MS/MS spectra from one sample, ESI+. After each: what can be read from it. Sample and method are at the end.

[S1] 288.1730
288.1745   771 = C21H22N+ (precursor); 271.1496   11; 206.1020   33; 196.1111   175 = C14H14N+ from *N(Cc1ccccc1)Cc1ccccc1; 181.1004   259 = C14H13+; 166.0773   26; 120.0801   72 = C8H10N+; 100.1117   20; 91.0538   999 = C7H7+ benzyl/tropylium; 83.0853   23
ID: Neutral formula C21H21N ([M+H]+); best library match Tribenzylamine, SMILES c1ccc(CN(Cc2ccccc2)Cc2ccccc2)cc1. No standard was run, so an isomer is possible. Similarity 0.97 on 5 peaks. Eluted at 470 s.

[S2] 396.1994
379.1764   550; 379.1290   284; 361.1628   999 = C20H25O6+ (loss of H2O + NH3); 361.1248   307; 343.1525   513 = C20H23O5+ (loss of 2 H2O + NH3); 333.1675   401 = C19H25O5+ (loss of CH5NO2); 315.1570   505 = C19H23O4+ (loss of CH7NO3); 301.1411   341; 297.1463   249 = C19H21O3+ (loss of CH9NO4); 273.1473   228 = C17H21O3+
ID: Ion C20H30NO7+, likely [M+NH4]+ of C20H26O7; structure open. Confidence 0.95. Eluted at 363 s.

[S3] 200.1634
183.1373   204 = C11H19O2+ (loss of NH3); 165.1267   465 = C11H17O+ (loss of H2O + NH3); 147.1162   617 = C11H15+ (loss of 2 H2O + NH3); 123.1161   166 = C9H15+ (loss of C2H7NO2); 121.1007   159 = C9H13+ (loss of C2H9NO2); 119.0847   116 = C9H11+ (loss of C2H11NO2); 105.0695   146 = C8H9+ (loss of C3H13NO2); 95.0851   848 = C7H11+; 85.0645   580 = C5H9O+; 81.0697   999 = C6H9+
ID: The ion is C11H22NO2+. Confidence 0.96. Eluted at 459 s.

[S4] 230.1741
198.1479   999 = C11H20NO2+ (loss of CH4O); 180.1375   73 = C11H18NO+ (loss of CH6O2); 170.1532   61 = C10H20NO+ (loss of C2H4O2); 163.1110   60 = C11H15O+ (loss of CH9NO2); 153.1267   212 = C10H17O+ (loss of C2H7NO2); 152.1427   146 = C10H18N+ (loss of C2H6O3); 135.1161   316 = C10H15+ (loss of C2H9NO3); 107.0851   67 = C8H11+; 97.0644   59 = C6H9O+; 93.0695   46 = C7H9+
ID: Ion C12H24NO3+, likely [M+H]+ of C12H23NO3; structure open. Likely class: Fatty Acyls. Confidence 1.00. Eluted at 445 s.

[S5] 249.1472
249.1473   999 = C15H21O3+ (precursor); 231.1368   392 = C15H19O2+ (loss of H2O); 231.1012   358; 217.0848   205; 203.1424   210 = C14H19O+ (loss of CH2O2); 203.1055   388 = C13H15O2+ (loss of C2H6O); 189.1266   350 = C13H17O+ (loss of C2H4O2); 189.0900   411 = C12H13O2+ (loss of C3H8O); 161.0954   496 = C11H13O+ (loss of C4H8O2); 159.1162   837 = C12H15+ (loss of C3H6O3)
ID: The ion is C15H21O3+. Confidence 1.00. Eluted at 442 s.
Candidates for C15H20O3 [M+H]+, with the chance of each: 29% parthenolide, C=C1C(=O)OC2C1CCC(C)=CCCC1(C)OC21; 6% Damsin, C=C1C(=O)OC2C1CCC(C)C1CCC(=O)C12C; 4% Rupestonic acid, C=C(C(=O)O)C1CCC(C)C2CC(=O)C(C)=C2C1; 3% Terrecyclic Acid, C=C1C(=O)CC2C3CCC(C(=O)O)C12CC3(C)C; 58% other

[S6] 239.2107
239.2105   999 = C14H27N2O+ (precursor); 157.1328   176 = C8H17N2O+ (loss of C6H10); 83.0852   13 = C6H11+; 75.0551   106 = C2H7N2O+
ID: Ion C14H27N2O+, likely [M+H]+ of C14H26N2O; structure open. Confidence 0.96. Eluted at 414 s.

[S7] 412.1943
395.1680   382 = C20H27O8+ (loss of NH3); 377.1955   652; 377.1572   999 = C20H25O7+ (loss of H2O + NH3); 359.1835   476; 359.1453   534; 349.1627   486 = C19H25O6+ (loss of CH5NO2); 345.1318   388 = C19H21O6+ (loss of CH9NO2); 331.1519   408 = C19H23O5+ (loss of CH7NO3); 317.1366   521 = C18H21O5+ (loss of C2H9NO3); 299.1257   374 = C18H19O4+
ID: Ion C20H30NO8+, likely [M+NH4]+ of C20H26O8; structure open. Confidence 0.94. Eluted at 389 s.

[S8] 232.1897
232.1892   155 = C12H26NO3+ (precursor); 214.1790   50 = C12H24NO2+ (loss of H2O); 201.1108   56; 171.1372   369 = C10H19O2+ (loss of C2H7NO); 169.1215   113 = C10H17O2+ (loss of C2H9NO); 165.0904   100; 137.0956   114 = C9H13O+ (loss of C3H13NO2); 109.1008   68 = C8H13+; 106.0858   999 = C4H12NO2+; 88.0754   573 = C4H10NO+
ID: The ion is C12H26NO3+. Confidence 1.00. Eluted at 386 s.

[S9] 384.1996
367.1766   280; 367.1351   311; 349.1634   599 = C19H25O6+ (loss of H2O + NH3); 349.1260   514; 331.1521   469 = C19H23O5+ (loss of 2 H2O + NH3); 321.1315   289 = C17H21O6+ (loss of C2H9NO); 303.1575   281 = C18H23O4+ (loss of CH7NO3); 289.1410   252; 127.0747   999 = C7H11O2+; 117.0541   602 = C5H9O3+
ID: Ion C19H30NO7+, likely [M+NH4]+ of C19H26O7; structure open. Confidence 0.94. Eluted at 333 s.

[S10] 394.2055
359.1840   311; 291.1423   242 = C13H23O7+; 259.1162   270 = C12H19O6+; 205.1062   445 = C9H17O5+; 187.0955   175 = C9H15O4+; 173.0802   477 = C8H13O4+; 155.0696   999 = C8H11O3+; 119.0697   555 = C5H11O3+; 101.0593   557 = C5H9O2+; 87.0438   884 = C4H7O2+
ID: Ion C17H32NO9+, likely [M+NH4]+ of C17H28O9; structure open. Likely class: Carboxylic acids and derivatives. Confidence 0.99. Eluted at 448 s.

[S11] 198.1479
198.1480   649 = C11H20NO2+ (precursor); 170.1537   90 = C10H20NO+ (loss of CO); 153.1271   169 = C10H17O+ (loss of CH3NO); 152.1427   370 = C10H18N+ (loss of CH2O2); 135.1162   472 = C10H15+ (loss of CH5NO2); 107.0850   166 = C8H11+ (loss of C3H9NO2); 97.0644   112 = C6H9O+; 93.0695   153 = C7H9+; 91.0539   999 = C7H7+; 81.0697   96 = C6H9+
ID: The ion is C11H20NO2+. Confidence 0.96. Eluted at 445 s.

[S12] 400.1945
383.1724   276; 365.1578   999 = C19H25O7+ (loss of H2O + NH3); 365.1204   375; 347.1846   320; 347.1472   590 = C19H23O6+ (loss of 2 H2O + NH3); 337.1311   271; 333.1317   321 = C18H21O6+ (loss of CH9NO2); 319.1531   379 = C18H23O5+ (loss of CH7NO3); 305.1359   347; 301.1409   270
ID: Ion C19H30NO8+, likely [M+NH4]+ of C19H26O8; structure open. Confidence 0.92. Eluted at 323 s.

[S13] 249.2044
231.1370   496; 203.1422   225; 189.1268   207; 189.0906   274; 175.1109   144; 173.1528   624 = C10H21O2+ (loss of C3H8O2); 149.0591   344; 133.1007   139 = C10H13+; 117.0904   667 = C6H13O2+; 115.1113   999 = C7H15O+
ID: Ion C13H29O4+, likely [M+H]+ of C13H28O4; structure open. Confidence 0.97. Eluted at 480 s.

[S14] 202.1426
170.1167   999 = C9H16NO2+ (loss of CH4O); 153.0903   184 = C9H13O2+ (loss of CH7NO); 152.1063   75 = C9H14NO+ (loss of CH6O2); 142.1220   131 = C8H16NO+ (loss of C2H4O2); 135.0797   234 = C9H11O+ (loss of CH9NO2); 125.0955   470 = C8H13O+ (loss of C2H7NO2); 124.1114   90 = C8H14N+ (loss of C2H6O3); 107.0850   265 = C8H11+ (loss of C2H9NO3); 97.1007   324 = C7H13+; 83.0853   101 = C6H11+
ID: The ion is C10H20NO3+. Confidence 1.00. Eluted at 332 s.

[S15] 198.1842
198.1841   310 = C12H24NO+ (precursor); 181.1575   146 = C12H21O+ (loss of NH3); 181.1002   65; 163.1477   265 = C12H19+ (loss of H2O + NH3); 111.0800   73 = C7H11O+ (loss of C5H13N); 107.0850   94 = C8H11+ (loss of C4H13NO); 97.1007   162 = C7H13+; 91.0539   999 = C7H7+; 83.0853   196 = C6H11+; 81.0697   92 = C6H9+
ID: The ion is C12H24NO+. Confidence 0.99. Eluted at 405 s.

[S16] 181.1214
181.1215   999 = C11H17O2+ (precursor); 163.1111   145 = C11H15O+ (loss of H2O); 145.1004   38 = C11H13+ (loss of 2 H2O); 139.0746   34 = C8H11O2+ (loss of C3H6); 135.1162   166 = C10H15+ (loss of CH2O2); 123.0801   24 = C8H11O+ (loss of C3H6O); 121.1006   81 = C9H13+ (loss of C2H4O2); 107.0850   91 = C8H11+ (loss of C3H6O2); 95.0851   45 = C7H11+ (loss of C4H6O2); 93.0695   29 = C7H9+ (loss of C4H8O2)
ID: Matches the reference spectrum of Dihydroactinidiolide. Formula C11H16O2, ion [M+H]+, structure CC1(C)CCCC2(C)OC(=O)C=C12. Belongs to Benzofurans. Eluted at 468 s.

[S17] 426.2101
409.1863   555; 391.2128   402; 391.1732   999 = C21H27O7+ (loss of H2O + NH3); 391.1281   569; 373.2001   377; 373.1625   418 = C21H25O6+ (loss of 2 H2O + NH3); 363.1778   558 = C20H27O6+ (loss of CH5NO2); 345.1679   502 = C20H25O5+ (loss of CH7NO3); 331.1526   579 = C19H23O5+ (loss of C2H9NO3); 313.1410   546 = C19H21O4+
ID: Ion C21H32NO8+, likely [M+NH4]+ of C21H28O8; structure open. Likely class: Prenol lipids. Confidence 0.94. Eluted at 381 s.

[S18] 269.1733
251.1631   999 = C15H23O3+ (loss of H2O); 223.1314   124 = C13H19O3+ (loss of C2H6O); 209.1157   129 = C12H17O3+ (loss of C3H8O); 209.0800   134; 195.1006   780 = C11H15O3+ (loss of C4H10O); 191.1060   141 = C12H15O2+ (loss of C3H10O2); 177.0904   561; 167.1059   153 = C10H15O2+; 149.0957   204 = C10H13O+; 135.0796   164 = C9H11O+
ID: The ion is C15H25O4+. Confidence 0.99. Eluted at 416 s.

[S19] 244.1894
226.1793   999 = C13H24NO2+ (loss of H2O); 208.1686   69 = C13H22NO+ (loss of 2 H2O); 198.1844   52 = C12H24NO+ (loss of CH2O2); 181.1578   61 = C12H21O+ (loss of CH5NO2); 180.1739   277 = C12H22N+ (loss of CH2O2 + H2O); 163.1475   143 = C12H19+ (loss of CH7NO3); 121.1006   51 = C9H13+; 95.0851   65 = C7H11+; 83.0853   65 = C6H11+; 81.0697   74 = C6H9+
ID: Ion C13H26NO3+, likely [M+H]+ of C13H25NO3; structure open. Likely class: Fatty Acyls. Confidence 0.99. Eluted at 442 s.
Candidates for C13H25NO3 [M+H]+, with the chance of each: 21% 13-amino-13-oxotridecanoic acid, NC(=O)CCCCCCCCCCCC(=O)O (in silico); 79% other

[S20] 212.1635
177.1266   535 = C12H17O+ (loss of H2O + NH3); 159.1162   999 = C12H15+ (loss of 2 H2O + NH3); 149.1319   913 = C11H17+ (loss of CH5NO2); 135.1162   495 = C10H15+ (loss of C2H7NO2); 133.1005   305 = C10H13+ (loss of C2H9NO2); 131.0849   238 = C10H11+ (loss of C2H11NO2); 107.0851   263 = C8H11+; 95.0851   299 = C7H11+; 93.0695   777 = C7H9+; 81.0697   779 = C6H9+
ID: The ion is C12H22NO2+. Confidence 1.00. Eluted at 396 s.

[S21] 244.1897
212.1636   999 = C12H22NO2+ (loss of CH4O); 194.1530   58 = C12H20NO+ (loss of CH6O2); 184.1684   49 = C11H22NO+ (loss of C2H4O2); 167.1422   129 = C11H19O+ (loss of C2H7NO2); 166.1584   195 = C11H20N+ (loss of C2H6O3); 149.1318   245 = C11H17+ (loss of C2H9NO3); 107.0852   55 = C8H11+; 93.0695   58 = C7H9+; 83.0853   70 = C6H11+; 81.0696   62 = C6H9+
ID: Ion C13H26NO3+, likely [M+H]+ of C13H25NO3; structure open. Likely class: Fatty Acyls. Confidence 1.00. Eluted at 496 s.

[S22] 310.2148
310.2148   367 = C21H28NO+ (precursor); 275.1261   91; 243.1006   28; 215.1062   43; 211.1109   999 = C15H15O+ (loss of C6H13N); 133.0642   939 = C9H9O+; 127.1114   29; 105.0692   42 = C8H9+; 100.1117   340 = C6H14N+; 99.0434   53
ID: Ion C21H28NO+, likely [M+H]+ of C21H27NO; structure open. Confidence 0.94. Eluted at 473 s.

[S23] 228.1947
228.1948   141 = C13H26NO2+ (precursor); 193.1577   318 = C13H21O+ (loss of H2O + NH3); 175.1473   758 = C13H19+ (loss of 2 H2O + NH3); 133.1005   235 = C10H13+ (loss of C3H13NO2); 119.0850   193 = C9H11+; 109.1007   678 = C8H13+; 97.1007   280 = C7H13+; 95.0851   999 = C7H11+; 83.0853   358 = C6H11+; 81.0697   411 = C6H9+
ID: The ion is C13H26NO2+. Likely class: Fatty Acyls. Confidence 1.00. Eluted at 487 s.

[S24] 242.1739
242.1738   317 = C13H24NO3+ (precursor); 225.1477   237 = C13H21O3+ (loss of NH3); 207.1371   318 = C13H19O2+ (loss of H2O + NH3); 189.1264   402 = C13H17O+ (loss of 2 H2O + NH3); 179.1422   595 = C12H19O+ (loss of CH5NO2); 171.1160   230 = C13H15+ (loss of H9NO3); 161.1318   999 = C12H17+ (loss of CH7NO3); 119.0850   206 = C9H11+; 95.0851   274 = C7H11+; 81.0696   193 = C6H9+
ID: The ion is C13H24NO3+. Confidence 0.99. Eluted at 384 s.

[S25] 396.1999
379.1731   671 = C20H27O7+ (loss of NH3); 361.2007   298; 361.1625   999 = C20H25O6+ (loss of H2O + NH3); 347.1467   279 = C19H23O6+ (loss of CH7NO); 343.1524   390 = C20H23O5+ (loss of 2 H2O + NH3); 333.1681   596 = C19H25O5+ (loss of CH5NO2); 315.1571   461 = C19H23O4+ (loss of CH7NO3); 301.1418   293 = C18H21O4+ (loss of C2H9NO3); 273.1471   347 = C17H21O3+; 131.0698   264 = C6H11O3+
ID: Ion C20H30NO7+, likely [M+NH4]+ of C20H26O7; structure open. Confidence 0.95. Eluted at 394 s.

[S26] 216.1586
198.1479   999 = C11H20NO2+ (loss of H2O); 180.1375   73 = C11H18NO+ (loss of 2 H2O); 170.1531   72 = C10H20NO+ (loss of CH2O2); 163.1110   41 = C11H15O+ (loss of 2 H2O + NH3); 153.1268   134 = C10H17O+ (loss of CH5NO2); 152.1427   206 = C10H18N+ (loss of CH2O2 + H2O); 135.1162   246 = C10H15+ (loss of CH7NO3); 107.0850   70 = C8H11+; 97.0644   59 = C6H9O+; 93.0695   57 = C7H9+
ID: Ion C11H22NO3+, likely [M+H]+ of C11H21NO3; structure open. Confidence 1.00. Eluted at 348 s.
Candidates for C11H21NO3 [M+H]+, with the chance of each: 19% 11-amino-11-oxoundecanoic acid, NC(=O)CCCCCCCCCC(=O)O (in silico); 3% 11-amino-2-oxoundecanoic acid, NCCCCCCCCCC(=O)C(=O)O; 78% other

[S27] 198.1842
198.1842   340 = C12H24NO+ (precursor); 184.0415   288; 163.1473   227 = C12H19+ (loss of H2O + NH3); 153.1267   231 = C10H17O+ (loss of C2H7N); 152.1427   546 = C10H18N+ (loss of C2H6O); 135.1161   596 = C10H15+ (loss of C2H9NO); 107.0850   340 = C8H11+ (loss of C4H13NO); 97.0643   231 = C6H9O+; 91.0538   999 = C7H7+; 81.0697   225 = C6H9+
ID: The ion is C12H24NO+. Confidence 0.99. Eluted at 442 s.

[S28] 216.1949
198.1842   246 = C12H24NO+ (loss of H2O); 181.1578   517 = C12H21O+ (loss of H2O + NH3); 163.1474   999 = C12H19+ (loss of 2 H2O + NH3); 121.1006   263 = C9H13+ (loss of C3H13NO2); 111.0799   177 = C7H11O+; 107.0850   318 = C8H11+; 97.1007   363 = C7H13+; 95.0851   210 = C7H11+; 83.0853   457 = C6H11+; 81.0696   305 = C6H9+
ID: The ion is C12H26NO2+. Confidence 1.00. Eluted at 405 s.

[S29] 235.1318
235.1324   999 = C14H19O3+ (precursor); 221.0434   305; 217.1214   394 = C14H17O2+ (loss of H2O); 189.1267   300 = C13H17O+ (loss of CH2O2); 179.0695   766 = C10H11O3+ (loss of C4H8); 175.1109   274 = C12H15O+ (loss of C2H4O2); 175.0744   215 = C11H11O2+ (loss of C3H8O); 161.0952   274 = C11H13O+ (loss of C3H6O2); 161.0592   376 = C10H9O2+ (loss of C4H10O); 93.0695   239 = C7H9+
ID: The ion is C14H19O3+. Confidence 1.00. Eluted at 370 s.

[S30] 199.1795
199.1795   999 = C11H23N2O+ (precursor); 176.0120   12; 158.0020   18; 125.0019   37; 117.1017   267 = C5H13N2O+ (loss of C6H10); 106.9915   13; 100.1116   259 = C6H14N+ (loss of C5H9NO); 100.0753   38 = C5H10NO+ (loss of C6H13N); 91.0538   11; 83.0853   72 = C6H11+
ID: Ion C11H23N2O+, likely [M+H]+ of C11H22N2O; structure open. Confidence 0.92. Eluted at 452 s.

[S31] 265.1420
265.1418   562 = C15H21O4+ (precursor); 247.1316   301 = C15H19O3+ (loss of H2O); 233.0437   277; 229.1210   209 = C15H17O2+ (loss of 2 H2O); 209.0799   999 = C11H13O4+ (loss of C4H8); 205.1218   169 = C13H17O2+ (loss of C2H4O2); 201.1261   164 = C14H17O+ (loss of CH2O2 + H2O); 197.0797   153 = C10H13O4+ (loss of C5H8); 191.0693   345 = C11H11O3+ (loss of C4H10O); 155.0697   153 = C8H11O3+
ID: The ion is C15H21O4+. Confidence 1.00. Eluted at 348 s.

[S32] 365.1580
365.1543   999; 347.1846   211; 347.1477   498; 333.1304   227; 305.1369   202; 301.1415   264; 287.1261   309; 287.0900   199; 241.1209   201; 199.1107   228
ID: No confident match or formula. Eluted at 346 s.

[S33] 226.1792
191.1421   228 = C13H19O+ (loss of H2O + NH3); 173.1317   999 = C13H17+ (loss of 2 H2O + NH3); 162.0067   414; 131.0849   498 = C10H11+ (loss of C3H13NO2); 107.0851   508 = C8H11+; 95.0851   669 = C7H11+; 93.0695   327 = C7H9+; 84.9594   258; 81.0697   672 = C6H9+; 79.0541   216 = C6H7+
ID: The ion is C13H24NO2+. Confidence 1.00. Eluted at 460 s.

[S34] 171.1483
171.1484   999 = C9H19N2O+ (precursor); 148.0178   31; 130.0074   13; 120.0230   12; 111.0798   21; 106.9625   10; 97.0071   20; 89.0706   699 = C3H9N2O+ (loss of C6H10); 88.9521   31; 83.0853   100 = C6H11+ (loss of C3H8N2O)
ID: Ion C9H19N2O+, likely [M+H]+ of C9H18N2O; structure open. Confidence 0.93. Eluted at 334 s.
Candidates for C9H18N2O [M+H]+, with the chance of each: 8% 2-amino-N-cyclohexylpropanamide, CC(N)C(=O)NC1CCCCC1; 4% 2-(methylamino)-N-(1-methylcyclopentyl)acetamide, CNCC(=O)NC1(C)CCCC1; 4% 1-Cyclohexyl-3-ethylurea, CCNC(=O)NC1CCCCC1; 84% other

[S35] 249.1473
249.1472   878 = C15H21O3+ (precursor); 231.1368   486 = C15H19O2+ (loss of H2O); 203.1420   527 = C14H19O+ (loss of CH2O2); 189.1263   309 = C13H17O+ (loss of C2H4O2); 189.0903   351 = C12H13O2+ (loss of C3H8O); 175.1110   999 = C12H15O+ (loss of C3H6O2); 173.0952   370 = C12H13O+ (loss of C3H8O2); 161.0953   269 = C11H13O+ (loss of C4H8O2); 157.1005   301 = C12H13+ (loss of C3H8O3); 119.0851   227 = C9H11+
ID: The ion is C15H21O3+. Likely class: Prenol lipids. Confidence 1.00. Eluted at 413 s.

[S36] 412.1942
395.1712   410; 377.1578   999 = C20H25O7+ (loss of H2O + NH3); 377.1196   246; 359.1472   410 = C20H23O6+ (loss of 2 H2O + NH3); 349.1636   311 = C19H25O6+ (loss of CH5NO2); 331.1521   403 = C19H23O5+ (loss of CH7NO3); 317.1371   270 = C18H21O5+ (loss of C2H9NO3); 313.1413   252 = C19H21O4+ (loss of CH9NO4); 299.1260   253 = C18H19O4+; 271.1312   229 = C17H19O3+
ID: Ion C20H30NO8+, likely [M+NH4]+ of C20H26O8; structure open. Confidence 0.96. Eluted at 335 s.

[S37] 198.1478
198.1479   999 = C11H20NO2+ (precursor); 163.1111   188 = C11H15O+ (loss of H2O + NH3); 153.1267   323 = C10H17O+ (loss of CH3NO); 152.1427   690 = C10H18N+ (loss of CH2O2); 135.1161   969 = C10H15+ (loss of CH5NO2); 107.0850   310 = C8H11+ (loss of C3H9NO2); 97.0644   219 = C6H9O+; 93.0695   305 = C7H9+; 91.0538   541 = C7H7+; 79.0541   166 = C6H7+
ID: The ion is C11H20NO2+. Confidence 1.00. Eluted at 347 s.

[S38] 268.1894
268.1883   233 = C15H26NO3+ (precursor); 251.1636   109 = C15H23O3+ (loss of NH3); 250.1786   165 = C15H24NO2+ (loss of H2O); 151.0748   999 = C9H11O2+; 141.0904   233 = C8H13O2+; 123.0799   105 = C8H11O+; 112.0387   126 = C5H6NO2+; 100.1117   348 = C6H14N+; 95.0851   172 = C7H11+; 83.0489   412 = C5H7O+
ID: The ion is C15H26NO3+. Confidence 0.99. Eluted at 472 s.

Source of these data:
Source given for the study: environmental samples
Mass spectrometer: Q Exactive
Study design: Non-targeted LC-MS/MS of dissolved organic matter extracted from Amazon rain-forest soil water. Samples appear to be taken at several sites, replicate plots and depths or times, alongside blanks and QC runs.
Extract: solid phase extraction (PPL), methanol
Method: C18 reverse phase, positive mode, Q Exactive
Material: soil dissolved organic matter
Dataset: Soil DOM
Keywords: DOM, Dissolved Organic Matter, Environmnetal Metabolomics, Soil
